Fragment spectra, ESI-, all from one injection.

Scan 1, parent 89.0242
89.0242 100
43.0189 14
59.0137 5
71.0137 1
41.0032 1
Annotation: Composition C3H5O3-; not identified further. tR 6.0 min. Collision energy 30.
Annotated peaks: m/z 41.0032 C2HO-; m/z 43.0189 C2H3O-; m/z 59.0137 C2H3O2-; m/z 71.0137 C3H3O2-; m/z 89.0242 C3H5O3- (precursor)

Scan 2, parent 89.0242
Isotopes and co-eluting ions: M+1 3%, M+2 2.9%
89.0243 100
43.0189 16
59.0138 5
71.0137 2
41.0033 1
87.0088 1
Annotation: Composition C3H5O3-; not identified further. Possibly formed in the source. tR 6.0 min. Collision energy 30.
Annotated peaks: m/z 41.0033 C2HO-; m/z 43.0189 C2H3O-; m/z 59.0138 C2H3O2-; m/z 71.0137 C3H3O2-; m/z 89.0243 C3H5O3- (precursor)

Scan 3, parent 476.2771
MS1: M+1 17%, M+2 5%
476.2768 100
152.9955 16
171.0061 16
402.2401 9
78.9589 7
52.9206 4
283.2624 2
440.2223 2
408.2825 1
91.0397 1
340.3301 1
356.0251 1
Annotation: Composition C23H43NO7P-; not identified further. Likely class: Glycerophospholipids. tR 6.0 min. Collision energy 30.
Annotated peaks: m/z 78.9589 O3P-; m/z 91.0397 C3H7O3-; m/z 152.9955 C3H6O5P-; m/z 171.0061 C3H8O6P-; m/z 402.2401 C20H37NO5P-; m/z 476.2768 C23H43NO7P- (precursor)

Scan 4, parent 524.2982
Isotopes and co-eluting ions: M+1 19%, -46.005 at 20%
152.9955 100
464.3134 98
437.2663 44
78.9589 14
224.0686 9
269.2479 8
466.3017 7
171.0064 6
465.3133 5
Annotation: Composition C24H47NO9P-; not identified further. Likely class: Glycerophospholipids. tR 5.9 min. Collision energy 30.
Annotated peaks: m/z 78.9589 O3P-; m/z 152.9955 C3H6O5P-; m/z 171.0064 C3H8O6P-; m/z 224.0686 C7H15NO5P-; m/z 269.2479 C17H33O2-; m/z 437.2663 C21H42O7P-

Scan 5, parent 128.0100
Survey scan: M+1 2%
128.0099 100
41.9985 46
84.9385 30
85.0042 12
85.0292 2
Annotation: Composition C3H2N3O3-; not identified further. tR 6.0 min. Collision energy 30.
Annotated peaks: m/z 41.9985 CNO-; m/z 85.0042 C2HN2O2-; m/z 128.0099 C3H2N3O3- (precursor)

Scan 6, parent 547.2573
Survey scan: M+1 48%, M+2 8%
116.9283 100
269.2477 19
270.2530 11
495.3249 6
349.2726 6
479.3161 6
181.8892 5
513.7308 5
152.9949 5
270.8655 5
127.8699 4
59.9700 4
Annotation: Unassigned. tR 6.0 min. Collision energy 30.

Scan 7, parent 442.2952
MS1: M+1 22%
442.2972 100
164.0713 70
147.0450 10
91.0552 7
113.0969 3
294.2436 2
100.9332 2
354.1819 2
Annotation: Ion C27H40NO4-, likely [M-H]- of C27H41NO4; structure open. Likely class: Carboxylic acids and derivatives. tR 6.0 min. Collision energy 30.
Annotated peaks: m/z 91.0552 C7H7-; m/z 113.0969 C7H13O-; m/z 147.0450 C9H7O2-; m/z 164.0713 C9H10NO2-; m/z 442.2972 C27H40NO4- (precursor)

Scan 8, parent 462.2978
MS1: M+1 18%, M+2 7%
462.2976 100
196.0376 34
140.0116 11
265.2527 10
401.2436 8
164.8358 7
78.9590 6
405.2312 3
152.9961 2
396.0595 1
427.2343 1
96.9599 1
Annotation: Composition C23H45NO6P-; not identified further. Likely class: Glycerophospholipids. tR 6.0 min. Collision energy 30.
Annotated peaks: m/z 78.9590 O3P-; m/z 140.0116 C2H7NO4P-; m/z 152.9961 C3H6O5P-; m/z 196.0376 C5H11NO5P-; m/z 265.2527 C18H33O-; m/z 462.2976 C23H45NO6P- (precursor)

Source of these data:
Organism or sample type: Mus musculus
Mass spectrometer: Thermo Orbitrap Exploris 120
Material: ileal contents
Treatment: sodium fluoride (gavage)
Time: 8 weeks
Extract: 80% methanol-water
Dose: 12 mg/kg
Strain: C57BL/6J
Study: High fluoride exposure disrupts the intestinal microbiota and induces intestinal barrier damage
